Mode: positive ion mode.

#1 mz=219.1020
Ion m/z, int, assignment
91.054, 4, 
115.054, 2, 
128.062, 2, 
129.070, 17, C10H9+ loss of C3H6O3
131.049, 3, 
131.086, 26, C10H11+ loss of C3H4O3
137.060, 2, 
141.070, 20, C11H9+ loss of C2H6O3
143.086, 3, 
144.057, 3, 
145.064, 2, 
157.065, 16, C11H9O+ loss of C2H6O2
158.073, 10, 
159.081, 26, C11H11O+ loss of C2H4O2
160.052, 3, 
161.096, 5, C11H13O+ loss of C2H2O2
169.065, 14, C12H9O+ loss of CH6O2
170.073, 5, 
173.096, 2, 
174.068, 51, C11H10O2+•
175.076, 11, C11H11O2+ loss of C2H4O
186.068, 14, C12H10O2+•
187.075, 2, 
188.084, 2, 
189.091, 100, C12H13O2+ loss of CH2O
191.107, 7, C12H15O2+ loss of CO
201.091, 39, C13H13O2+ loss of H2O
219.102, 75, precursor
-> Ion formula C13H15O3+; adduct and structure open. Retention time: 178 s.

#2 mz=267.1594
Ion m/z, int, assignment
93.070, 7, C7H9+ loss of C8H14O4
97.065, 7, C6H9O+ loss of C9H14O3
99.044, 14, C5H7O2+ loss of C10H16O2
101.060, 11, C5H9O2+ loss of C10H14O2
107.086, 9, C8H11+ loss of C7H12O4
111.080, 10, C7H11O+ loss of C8H12O3
119.086, 6, C9H11+ loss of C6H12O4
121.101, 11, C9H13+ loss of C6H10O4
123.080, 15, C8H11O+ loss of C7H12O3
125.060, 18, C7H9O2+ loss of C8H14O2
131.086, 6, C10H11+ loss of C5H12O4
139.075, 6, C8H11O2+ loss of C7H12O2
141.091, 6, C8H13O2+ loss of C7H10O2
145.101, 8, C11H13+ loss of C4H10O4
149.096, 21, C10H13O+ loss of C5H10O3
163.112, 12, C11H15O+ loss of C4H8O3
167.107, 18, C10H15O2+ loss of C5H8O2
171.117, 8, C13H15+ loss of C2H8O4
173.096, 7, C12H13O+ loss of C3H10O3
189.127, 17, C13H17O+ loss of C2H6O3
191.107, 28, C12H15O2+ loss of C3H8O2
197.117, 6, C11H17O3+ loss of C4H6O
207.138, 14, C13H19O2+ loss of C2H4O2
209.117, 100, C12H17O3+ loss of C3H6O
213.127, 6, C15H17O+ loss of 3 H2O
231.138, 16, C15H19O2+ loss of 2 H2O
249.149, 34, C15H21O3+ loss of H2O
267.159, 29, precursor
-> Ion formula C15H23O4+; adduct and structure open. Retention time: 187 s.

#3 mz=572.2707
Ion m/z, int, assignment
114.092, 4, 
131.049, 6, C9H7O+
133.065, 5, C9H9O+
137.060, 5, C8H9O2+
151.075, 6, C9H11O2+
161.060, 10, C10H9O2+
163.076, 14, C10H11O2+
164.212, 3, 
167.071, 57, C9H11O3+
177.091, 100, C11H13O2+
181.086, 4, C10H13O3+
193.086, 54, C11H13O3+
195.101, 5, C11H15O3+
201.810, 3, 
221.118, 11, C13H17O3+
284.123, 4, 
288.085, 4, 
405.191, 4, C22H29O7+ loss of C5H13NO5
-> Likely formula C27H38O12 ([M+NH4]+, ion C27H42NO12+). Retention time: 177 s.

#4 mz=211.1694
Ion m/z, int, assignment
79.055, 7, C6H7+ loss of C7H16O2
81.070, 15, C6H9+ loss of C7H14O2
91.054, 6, C7H7+ loss of C6H16O2
93.070, 15, C7H9+ loss of C6H14O2
95.086, 16, C7H11+ loss of C6H12O2
99.044, 15, C5H7O2+ loss of C8H16
99.080, 5, C6H11O+ loss of C7H12O
105.070, 41, C8H9+ loss of C5H14O2
107.086, 100, C8H11+ loss of C5H12O2
109.065, 12, C7H9O+ loss of C6H14O
109.101, 9, C8H13+ loss of C5H10O2
119.086, 19, 
121.101, 5, C9H13+ loss of C4H10O2
123.080, 8, C8H11O+ loss of C5H12O
123.117, 8, C9H15+ loss of C4H8O2
125.096, 13, C8H13O+ loss of C5H10O
133.101, 24, C10H13+ loss of C3H10O2
135.081, 8, 
135.117, 36, C10H15+ loss of C3H8O2
137.096, 8, C9H13O+ loss of C4H10O
147.117, 7, C11H15+ loss of C2H8O2
151.112, 10, C10H15O+ loss of C3H8O
153.091, 33, C9H13O2+ loss of C4H10
175.112, 6, 
175.148, 47, C13H19+ loss of 2 H2O
193.123, 9, 
193.159, 30, C13H21O+ loss of H2O
211.168, 7, precursor
-> Likely formula C13H22O2 ([M+H]+, ion C13H23O2+). Retention time: 202 s.
Candidates for C13H22O2 [M+H]+, with the chance of each: CC(=O)CCC=C(C)CCC(=O)C(C)C (in silico): 9%; C=C1CCC(O)C(C)(C)C1CCC(C)=O: 7%; 4-(4-hydroxy-2,6,6-trimethylcyclohexen-1-yl)butan-2-one, CC(=O)CCC1=C(C)CC(O)CC1(C)C: 4%; not listed: 80%

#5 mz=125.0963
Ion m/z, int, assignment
79.054, 23, C6H7+ loss of C2H6O
81.070, 34, C6H9+ loss of C2H4O
83.049, 11, C5H7O+ loss of C3H6
83.086, 6, C6H11+ loss of C2H2O
91.054, 3, C7H7+ loss of CH6O
95.049, 1, 
95.086, 1, 
97.028, 1, 
97.065, 10, C6H9O+ loss of C2H4
97.101, 30, C7H13+ loss of CO
105.070, 3, 
107.049, 1, 
107.086, 25, C8H11+ loss of H2O
109.065, 2, C7H9O+ loss of CH4
111.044, 1, 
119.060, 1, 
125.096, 100, precursor
-> Ion formula C8H13O+; adduct and structure open. Possibly formed in the source. Retention time: 188 s.

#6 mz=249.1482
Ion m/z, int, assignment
99.044, 10, C5H7O2+ loss of C10H14O
105.070, 11, C8H9+ loss of C7H12O3
107.086, 13, C8H11+ loss of C7H10O3
109.065, 14, C7H9O+ loss of C8H12O2
111.081, 17, C7H11O+ loss of C8H10O2
119.086, 11, C9H11+ loss of C6H10O3
121.065, 11, C8H9O+ loss of C7H12O2
123.081, 15, C8H11O+ loss of C7H10O2
131.086, 22, C10H11+ loss of C5H10O3
135.081, 13, C9H11O+ loss of C6H10O2
143.086, 12, C11H11+ loss of C4H10O3
145.101, 14, C11H13+ loss of C4H8O3
149.096, 18, C10H13O+ loss of C5H8O2
159.081, 14, C11H11O+ loss of C4H10O2
161.096, 11, C11H13O+ loss of C4H8O2
163.112, 18, C11H15O+ loss of C4H6O2
167.107, 14, C10H15O2+ loss of C5H6O
171.117, 21, C13H15+ loss of C2H6O3
173.096, 13, C12H13O+ loss of C3H8O2
185.132, 10, C14H17+ loss of CH2O2 + H2O
187.075, 11, C12H11O2+ loss of C3H10O
189.092, 10, C12H13O2+ loss of C3H8O
189.128, 56, C13H17O+ loss of C2H4O2
191.107, 53, C12H15O2+ loss of C3H6O
207.138, 17, C13H19O2+ loss of C2H2O
213.127, 16, C15H17O+ loss of 2 H2O
231.138, 40, C15H19O2+ loss of H2O
249.148, 100, precursor
-> Ion formula C15H21O3+; adduct and structure open. Retention time: 190 s.

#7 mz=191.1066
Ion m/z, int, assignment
79.054, 2, 
81.070, 4, C6H9+ loss of C6H6O2
83.049, 5, C5H7O+ loss of C7H8O
91.054, 4, 
93.070, 3, 
99.044, 2, 
105.070, 25, C8H9+ loss of C4H6O2
107.086, 4, 
109.065, 100, C7H9O+ loss of C5H6O
117.070, 4, 
119.086, 13, C9H11+ loss of C3H4O2
121.065, 3, 
121.101, 3, 
130.078, 3, 
131.086, 9, C10H11+ loss of C2H4O2
133.101, 9, C10H13+ loss of C2H2O2
135.080, 2, 
143.086, 2, 
145.101, 93, C11H13+ loss of CH2O2
147.117, 15, C11H15+ loss of CO2
149.060, 4, C9H9O2+ loss of C3H6
149.096, 5, C10H13O+ loss of C2H2O
155.086, 2, 
163.075, 2, 
163.112, 8, C11H15O+ loss of CO
173.096, 14, C12H13O+ loss of H2O
173.132, 5, 
191.107, 90, precursor
-> Ion formula C12H15O2+; adduct and structure open. Retention time: 194 s.

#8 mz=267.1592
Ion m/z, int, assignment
93.070, 8, C7H9+ loss of C8H14O4
95.086, 6, C7H11+ loss of C8H12O4
97.065, 8, C6H9O+ loss of C9H14O3
99.044, 13, C5H7O2+ loss of C10H16O2
101.060, 13, C5H9O2+ loss of C10H14O2
105.070, 8, C8H9+ loss of C7H14O4
107.086, 14, C8H11+ loss of C7H12O4
109.065, 7, C7H9O+ loss of C8H14O3
111.080, 8, C7H11O+ loss of C8H12O3
119.086, 7, C9H11+ loss of C6H12O4
121.101, 14, C9H13+ loss of C6H10O4
123.081, 14, C8H11O+ loss of C7H12O3
125.060, 15, C7H9O2+ loss of C8H14O2
131.086, 9, C10H11+ loss of C5H12O4
139.112, 6, C9H15O+ loss of C6H8O3
145.101, 8, C11H13+ loss of C4H10O4
149.096, 28, C10H13O+ loss of C5H10O3
163.112, 11, C11H15O+ loss of C4H8O3
167.107, 19, C10H15O2+ loss of C5H8O2
171.117, 8, C13H15+ loss of C2H8O4
173.096, 7, C12H13O+ loss of C3H10O3
189.127, 13, C13H17O+ loss of C2H6O3
191.107, 26, C12H15O2+ loss of C3H8O2
207.138, 11, C13H19O2+ loss of C2H4O2
209.117, 100, C12H17O3+ loss of C3H6O
231.138, 12, C15H19O2+ loss of 2 H2O
249.149, 25, C15H21O3+ loss of H2O
267.158, 39, precursor
-> Ion formula C15H23O4+; adduct and structure open. Retention time: 182 s.

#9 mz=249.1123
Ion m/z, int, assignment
91.054, 3, C7H7+ loss of C7H10O4
128.062, 4, C10H8+•
129.070, 13, C10H9+ loss of C4H8O4
131.086, 20, C10H11+ loss of C4H6O4
133.065, 3, C9H9O+ loss of C5H8O3
141.070, 5, C11H9+ loss of C3H8O4
143.086, 5, C11H11+ loss of C3H6O4
144.057, 4, C10H8O+•
145.065, 5, C10H9O+ loss of C4H8O3
157.065, 8, C11H9O+ loss of C3H8O3
159.081, 39, C11H11O+ loss of C3H6O3
161.096, 12, C11H13O+ loss of C3H4O3
163.112, 5, C11H15O+ loss of C3H2O3
170.073, 5, C12H10O+•
171.080, 9, C12H11O+ loss of C2H6O3
172.052, 3, 
173.060, 4, C11H9O2+ loss of C3H8O2
175.076, 3, C11H11O2+ loss of C3H6O2
187.075, 26, C12H11O2+ loss of C2H6O2
189.091, 13, C12H13O2+ loss of C2H4O2
198.067, 3, 
199.075, 5, C13H11O2+ loss of CH6O2
203.070, 4, C12H11O3+ loss of C2H6O
204.078, 18, C12H12O3+•
216.078, 5, C13H12O3+•
221.117, 4, C13H17O3+ loss of CO
231.102, 11, C14H15O3+ loss of H2O
249.112, 100, precursor
-> Ion formula C14H17O4+; adduct and structure open. Retention time: 198 s.

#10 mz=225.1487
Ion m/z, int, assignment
81.070, 3, 
93.070, 4, C7H9+ loss of C6H12O3
95.049, 6, C6H7O+ loss of C7H14O2
95.086, 5, C7H11+ loss of C6H10O3
97.065, 4, 
99.044, 19, C5H7O2+ loss of C8H14O
99.080, 6, C6H11O+ loss of C7H10O2
107.049, 5, C7H7O+ loss of C6H14O2
107.086, 6, C8H11+ loss of C5H10O3
109.065, 4, 
119.086, 6, C9H11+ loss of C4H10O3
121.065, 4, C8H9O+ loss of C5H12O2
123.080, 4, C8H11O+ loss of C5H10O2
127.075, 6, C7H11O2+ loss of C6H10O
133.101, 4, 
135.080, 3, 
137.096, 21, C9H13O+ loss of C4H8O2
147.117, 4, 
149.096, 15, C10H13O+ loss of C3H8O2
161.096, 7, C11H13O+ loss of C2H8O2
165.128, 6, C11H17O+ loss of C2H4O2
171.081, 6, 
179.107, 5, C11H15O2+ loss of C2H6O
189.091, 13, 
189.127, 12, C13H17O+ loss of 2 H2O
207.102, 5, 
207.138, 100, C13H19O2+ loss of H2O
225.148, 5, precursor
-> Likely formula C13H20O3 ([M+H]+, ion C13H21O3+). Retention time: 185 s.

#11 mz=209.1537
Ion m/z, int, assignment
81.070, 10, C6H9+ loss of C7H12O2
85.065, 10, C5H9O+ loss of C8H12O
93.070, 15, C7H9+ loss of C6H12O2
95.086, 13, C7H11+ loss of C6H10O2
99.044, 30, C5H7O2+ loss of C8H14
99.081, 10, C6H11O+ loss of C7H10O
105.070, 10, C8H9+ loss of C5H12O2
107.086, 19, C8H11+ loss of C5H10O2
109.065, 14, C7H9O+ loss of C6H12O
109.101, 17, C8H13+ loss of C5H8O2
111.081, 8, C7H11O+ loss of C6H10O
119.086, 12, C9H11+ loss of C4H10O2
121.101, 17, C9H13+ loss of C4H8O2
123.080, 78, C8H11O+ loss of C5H10O
123.117, 8, C9H15+ loss of C4H6O2
131.086, 11, C10H11+ loss of C3H10O2
133.101, 40, C10H13+ loss of C3H8O2
135.080, 12, C9H11O+ loss of C4H10O
137.096, 7, C9H13O+ loss of C4H8O
149.096, 6, C10H13O+ loss of C3H8O
149.133, 17, C11H17+ loss of C2H4O2
151.112, 100, C10H15O+ loss of C3H6O
153.091, 8, C9H13O2+ loss of C4H8
165.128, 6, C11H17O+ loss of C2H4O
167.143, 7, C11H19O+ loss of C2H2O
173.133, 20, C13H17+ loss of 2 H2O
191.143, 27, C13H19O+ loss of H2O
209.154, 49, precursor
-> Ion formula C13H21O2+; adduct and structure open. Retention time: 179 s.

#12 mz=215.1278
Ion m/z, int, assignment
79.055, 9, C6H7+ loss of C5H12O4
81.070, 15, C6H9+ loss of C5H10O4
95.086, 29, C7H11+ loss of C4H8O4
105.070, 28, C8H9+ loss of C3H10O4
107.049, 5, C7H7O+ loss of C4H12O3
109.065, 8, C7H9O+ loss of C4H10O3
109.101, 6, C8H13+ loss of C3H6O4
114.091, 20, 
123.080, 100, C8H11O+ loss of C3H8O3
127.111, 10, C8H15O+ loss of C3H4O3
131.086, 7, C10H11+ loss of CH8O4
133.065, 5, C9H9O+ loss of C2H10O3
133.101, 6, C10H13+ loss of CH6O4
143.085, 5, C11H11+ loss of H8O4
145.101, 8, 
151.076, 68, C9H11O2+ loss of C2H8O2
155.085, 8, 
155.107, 14, C9H15O2+ loss of C2H4O2
157.101, 14, 
159.081, 6, 
159.117, 8, 
169.101, 8, 
171.117, 6, 
173.096, 13, 
187.112, 8, 
197.099, 5, 
197.117, 10, C11H17O3+ loss of H2O
197.133, 10, 
-> Likely formula C11H18O4 ([M+H]+, ion C11H19O4+). Retention time: 182 s.

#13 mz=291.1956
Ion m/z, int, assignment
81.070, 20, C6H9+
93.070, 21, C7H9+ loss of C11H18O3
95.085, 20, C7H11+ loss of C11H16O3
99.044, 36, C5H7O2+ loss of C13H20O
107.086, 27, C8H11+ loss of C10H16O3
109.065, 30, C7H9O+ loss of C11H18O2
109.101, 16, C8H13+ loss of C10H14O3
119.085, 23, C9H11+ loss of C9H16O3
121.101, 19, C9H13+ loss of C9H14O3
123.080, 33, C8H11O+ loss of C10H16O2
125.096, 17, C8H13O+ loss of C10H14O2
131.086, 16, C10H11+ loss of C8H16O3
133.101, 17, C10H13+ loss of C8H14O3
135.080, 29, C9H11O+ loss of C9H16O2
145.101, 35, C11H13+ loss of C7H14O3
147.081, 21, C10H11O+ loss of C8H16O2
149.096, 25, C10H13O+ loss of C8H14O2
153.091, 15, C9H13O2+ loss of C9H14O
157.101, 19, C12H13+ loss of C6H14O3
161.096, 16, C11H13O+ loss of C7H14O2
163.112, 98, C11H15O+ loss of C7H12O2
171.117, 18, C13H15+ loss of C5H12O3
185.132, 15, C14H17+ loss of C4H10O3
187.112, 17, C13H15O+ loss of C5H12O2
189.127, 23, C13H17O+ loss of C5H10O2
205.122, 57, C13H17O2+ loss of C5H10O
273.185, 44, C18H25O2+ loss of H2O
291.196, 100, precursor
-> Ion formula C18H27O3+; adduct and structure open. Retention time: 199 s.

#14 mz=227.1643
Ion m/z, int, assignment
81.070, 3, C6H9+ loss of C7H14O3
83.049, 2, C5H7O+ loss of C8H16O2
85.065, 3, C5H9O+ loss of C8H14O2
93.070, 4, C7H9+ loss of C6H14O3
95.085, 3, C7H11+ loss of C6H12O3
97.065, 3, C6H9O+ loss of C7H14O2
99.044, 3, 
99.080, 8, C6H11O+ loss of C7H12O2
105.070, 2, 
107.086, 5, C8H11+ loss of C5H12O3
109.065, 2, 
109.101, 15, C8H13+ loss of C5H10O3
119.086, 2, 
121.101, 4, 
123.080, 10, C8H11O+ loss of C5H12O2
123.117, 2, 
125.096, 100, C8H13O+ loss of C5H10O2
127.075, 3, C7H11O2+ loss of C6H12O
127.112, 4, C8H15O+ loss of C5H8O2
133.101, 5, 
137.096, 3, C9H13O+ loss of C4H10O2
149.133, 3, 
151.112, 23, C10H15O+ loss of C3H8O2
169.122, 4, C10H17O2+ loss of C3H6O
173.133, 4, 
191.143, 8, C13H19O+ loss of 2 H2O
209.154, 16, C13H21O2+ loss of H2O
227.162, 5, precursor
-> Level 3: related to the [M+H-H2O]+ ion of 10-Hydroxydecanoic acid, O=C(O)CCCCCCCCCO, with +C3H4O (+56.0262 Da). Ion formula C13H23O3+. The formula is firmer than the structure. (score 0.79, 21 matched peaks). Retention time: 178 s.

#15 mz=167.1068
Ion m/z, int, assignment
79.054, 16, C6H7+ loss of C4H8O2
81.034, 1, 
81.070, 31, C6H9+ loss of C4H6O2
83.049, 2, 
84.960, 8, 
85.065, 8, C5H9O+ loss of C5H6O
91.054, 10, C7H7+ loss of C3H8O2
93.070, 13, C7H9+ loss of C3H6O2
95.049, 3, 
95.086, 6, C7H11+ loss of C3H4O2
97.065, 6, C6H9O+ loss of C4H6O
97.101, 20, C7H13+ loss of C3H2O2
99.044, 2, 
105.070, 6, C8H9+ loss of C2H6O2
107.049, 2, 
107.086, 67, C8H11+ loss of C2H4O2
109.065, 100, C7H9O+ loss of C3H6O
111.081, 2, 
121.065, 2, 
121.101, 24, C9H13+ loss of CH2O2
123.044, 1, 
123.080, 13, C8H11O+ loss of C2H4O
125.096, 56, C8H13O+ loss of C2H2O
131.086, 21, C10H11+ loss of 2 H2O
139.112, 3, 
149.060, 2, 
149.096, 51, C10H13O+ loss of H2O
167.107, 90, precursor
-> Ion formula C10H15O2+; adduct and structure open. Retention time: 183 s.

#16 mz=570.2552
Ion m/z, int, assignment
96.081, 3, 
105.070, 3, 
114.091, 46, 
131.118, 3, 
133.065, 5, C9H9O+
151.075, 4, 
161.060, 8, C10H9O2+
167.071, 11, C9H11O3+
175.075, 3, 
177.091, 100, C11H13O2+
181.086, 13, C10H13O3+
189.091, 9, C12H13O2+
193.086, 41, C11H13O3+
195.102, 4, C11H15O3+
209.165, 4, 
221.117, 4, C13H17O3+
226.191, 2, 
227.176, 9, 
228.159, 4, 
244.202, 4, 
257.118, 2, 
285.112, 4, C17H17O4+
317.139, 3, 
340.261, 4, 
341.244, 3, 
357.288, 3, 
361.164, 8, C20H25O6+
552.410, 3, 
-> Ion formula C27H40NO12+; adduct and structure open. Retention time: 184 s.

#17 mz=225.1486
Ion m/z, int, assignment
81.070, 17, C6H9+ loss of C7H12O3
85.065, 17, C5H9O+ loss of C8H12O2
95.049, 19, C6H7O+ loss of C7H14O2
95.086, 19, C7H11+ loss of C6H10O3
97.065, 24, C6H9O+ loss of C7H12O2
99.044, 82, C5H7O2+ loss of C8H14O
107.086, 22, C8H11+ loss of C5H10O3
109.065, 21, C7H9O+ loss of C6H12O2
111.081, 90, C7H11O+ loss of C6H10O2
119.086, 23, C9H11+ loss of C4H10O3
121.065, 20, C8H9O+ loss of C5H12O2
123.080, 16, C8H11O+ loss of C5H10O2
125.060, 20, C7H9O2+ loss of C6H12O
125.096, 25, C8H13O+ loss of C5H8O2
127.075, 21, C7H11O2+ loss of C6H10O
135.080, 23, C9H11O+ loss of C4H10O2
137.096, 25, C9H13O+ loss of C4H8O2
139.075, 47, C8H11O2+ loss of C5H10O
147.117, 30, C11H15+ loss of C2H6O3
149.096, 56, C10H13O+ loss of C3H8O2
151.112, 20, C10H15O+ loss of C3H6O2
161.133, 17, 
165.127, 22, C11H17O+ loss of C2H4O2
179.106, 19, 
179.143, 43, C12H19O+ loss of CH2O2
189.127, 29, C13H17O+ loss of 2 H2O
207.138, 100, C13H19O2+ loss of H2O
225.148, 92, precursor
-> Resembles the [M+H-H2O]+ spectrum of 2-(6-hydroxy-6-methyloctyl)-2H-furan-5-one (CCC(C)(O)CCCCCC1C=CC(=O)O1, m/z 209.1536); the precursor differs by +O. That gives C13H21O3+. The scaffold is a hypothesis. Retention time: 202 s.

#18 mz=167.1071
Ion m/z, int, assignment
79.054, 20, C6H7+ loss of C4H8O2
81.070, 38, C6H9+ loss of C4H6O2
84.960, 8, 
85.065, 6, C5H9O+ loss of C5H6O
91.054, 13, C7H7+ loss of C3H8O2
93.070, 26, C7H9+ loss of C3H6O2
95.049, 4, C6H7O+ loss of C4H8O
95.086, 9, C7H11+ loss of C3H4O2
97.065, 8, C6H9O+ loss of C4H6O
97.101, 22, C7H13+ loss of C3H2O2
105.070, 8, C8H9+ loss of C2H6O2
107.049, 4, C7H7O+ loss of C3H8O
107.086, 85, C8H11+ loss of C2H4O2
109.065, 100, C7H9O+ loss of C3H6O
109.101, 12, C8H13+ loss of C2H2O2
111.080, 6, C7H11O+ loss of C3H4O
121.065, 3, 
121.101, 43, C9H13+ loss of CH2O2
123.080, 18, C8H11O+ loss of C2H4O
123.117, 10, C9H15+ loss of CO2
125.060, 3, 
125.096, 53, C8H13O+ loss of C2H2O
131.086, 25, C10H11+ loss of 2 H2O
139.112, 5, C9H15O+ loss of CO
149.060, 4, 
149.096, 52, C10H13O+ loss of H2O
149.133, 27, 
167.107, 89, precursor
-> Ion formula C10H15O2+; adduct and structure open. Retention time: 176 s.

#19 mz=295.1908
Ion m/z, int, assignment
81.070, 25, C6H9+
93.070, 65, C7H9+
95.086, 65, C7H11+
97.065, 26, C6H9O+ loss of C11H18O3
99.044, 74, C5H7O2+ loss of C12H20O2
99.080, 35, C6H11O+ loss of C11H16O3
107.085, 58, C8H11+ loss of C9H16O4
109.065, 71, C7H9O+ loss of C10H18O3
111.081, 37, C7H11O+ loss of C10H16O3
119.086, 54, C9H11+ loss of C8H16O4
123.080, 59, C8H11O+ loss of C9H16O3
125.060, 43, C7H9O2+ loss of C10H18O2
125.096, 100, C8H13O+ loss of C9H14O3
127.075, 28, C7H11O2+ loss of C10H16O2
133.101, 28, C10H13+ loss of C7H14O4
135.080, 85, C9H11O+ loss of C8H16O3
137.096, 47, C9H13O+ loss of C8H14O3
149.096, 38, C10H13O+ loss of C7H14O3
153.091, 47, C9H13O2+ loss of C8H14O2
159.117, 66, C12H15+ loss of C5H12O4
161.096, 26, C11H13O+ loss of C6H14O3
165.091, 26, C10H13O2+ loss of C7H14O2
167.107, 36, C10H15O2+ loss of C7H12O2
177.128, 26, C12H17O+ loss of C5H10O3
201.128, 26, C14H17O+ loss of C3H10O3
209.117, 27, C12H17O3+ loss of C5H10O
277.181, 30, C17H25O3+ loss of H2O
295.189, 29, precursor
-> Likely formula C17H26O4 ([M+H]+, ion C17H27O4+). Retention time: 191 s.

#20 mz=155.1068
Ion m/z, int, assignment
79.055, 3, 
81.034, 6, C5H5O+ loss of C4H10O
81.070, 9, C6H9+ loss of C3H6O2
83.049, 2, 
85.029, 30, C4H5O2+ loss of C5H10
85.065, 3, 
90.948, 5, 
91.054, 10, C7H7+ loss of C2H8O2
93.070, 20, C7H9+ loss of C2H6O2
95.049, 15, C6H7O+ loss of C3H8O
95.086, 100, C7H11+ loss of C2H4O2
97.065, 11, C6H9O+ loss of C3H6O
99.044, 16, C5H7O2+ loss of C4H8
99.081, 19, C6H11O+ loss of C3H4O
101.060, 4, C5H9O2+ loss of C4H6
107.086, 2, 
109.065, 6, C7H9O+ loss of C2H6O
109.101, 48, C8H13+ loss of CH2O2
111.080, 3, 
113.060, 8, C6H9O2+ loss of C3H6
113.964, 33, 
119.086, 13, C9H11+ loss of 2 H2O
123.044, 5, 
127.112, 14, C8H15O+ loss of CO
131.974, 11, 
137.096, 16, C9H13O+ loss of H2O
140.047, 3, 
155.107, 21, precursor
-> Likely formula C9H14O2 ([M+H]+, ion C9H15O2+). Retention time: 193 s.
Candidates for C9H14O2 [M+H]+, with the chance of each: 5-pent-1-enyloxolan-2-one, CCCC=CC1CCC(=O)O1: 14%; 5-(3-methylbut-1-enyl)oxolan-2-one, CC(C)C=CC1CCC(=O)O1: 4%; not listed: 82%

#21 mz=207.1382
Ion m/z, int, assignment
81.070, 1, C6H9+ loss of C7H10O2
91.054, 2, C7H7+ loss of C6H12O2
93.070, 3, C7H9+ loss of C6H10O2
95.049, 2, C6H7O+ loss of C7H12O
95.086, 1, C7H11+ loss of C6H8O2
99.044, 2, C5H7O2+ loss of C8H12
105.070, 3, C8H9+ loss of C5H10O2
107.086, 4, C8H11+ loss of C5H8O2
109.065, 3, C7H9O+ loss of C6H10O
119.086, 4, C9H11+ loss of C4H8O2
121.065, 6, C8H9O+ loss of C5H10O
121.101, 3, C9H13+ loss of C4H6O2
123.080, 3, C8H11O+ loss of C5H8O
133.101, 1, C10H13+ loss of C3H6O2
135.081, 4, C9H11O+ loss of C4H8O
137.096, 3, C9H13O+ loss of C4H6O
145.101, 1, C11H13+ loss of C2H6O2
147.080, 3, C10H11O+ loss of C3H8O
147.117, 4, C11H15+ loss of C2H4O2
149.096, 22, C10H13O+ loss of C3H6O
150.104, 2, C10H14O+•
161.096, 2, C11H13O+ loss of C2H6O
161.133, 1, C12H17+ loss of CH2O2
165.127, 5, C11H17O+ loss of C2H2O
171.117, 2, C13H15+ loss of 2 H2O
189.128, 12, C13H17O+ loss of H2O
192.114, 1, 
207.138, 100, precursor
-> Ion formula C13H19O2+; adduct and structure open. Retention time: 188 s.

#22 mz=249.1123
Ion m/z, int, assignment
105.070, 5, C8H9+ loss of C6H8O4
128.062, 4, 
129.070, 17, C10H9+ loss of C4H8O4
131.086, 27, C10H11+ loss of C4H6O4
141.070, 6, C11H9+ loss of C3H8O4
143.086, 8, C11H11+ loss of C3H6O4
144.057, 6, C10H8O+•
145.065, 5, C10H9O+ loss of C4H8O3
157.065, 10, C11H9O+ loss of C3H8O3
159.081, 45, C11H11O+ loss of C3H6O3
161.096, 15, C11H13O+ loss of C3H4O3
170.073, 8, C12H10O+•
171.081, 10, C12H11O+ loss of C2H6O3
171.117, 4, C13H15+ loss of CH2O4
173.060, 4, C11H9O2+ loss of C3H8O2
175.075, 4, C11H11O2+ loss of C3H6O2
187.075, 30, C12H11O2+ loss of C2H6O2
189.091, 15, C12H13O2+ loss of C2H4O2
189.127, 5, 
191.107, 7, C12H15O2+ loss of C2H2O2
199.076, 5, C13H11O2+ loss of CH6O2
203.070, 5, C12H11O3+ loss of C2H6O
204.078, 21, C12H12O3+•
216.079, 6, C13H12O3+•
221.117, 4, C13H17O3+ loss of CO
231.102, 13, C14H15O3+ loss of H2O
231.138, 5, 
249.112, 100, precursor
-> Ion formula C14H17O4+; adduct and structure open. Possibly formed in the source. Retention time: 176 s.

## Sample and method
Organism listed for the study: Homo sapiens
Acquired on: Q Exactive
Sample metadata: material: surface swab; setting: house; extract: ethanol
Study: Homechem LCMS data
Keywords: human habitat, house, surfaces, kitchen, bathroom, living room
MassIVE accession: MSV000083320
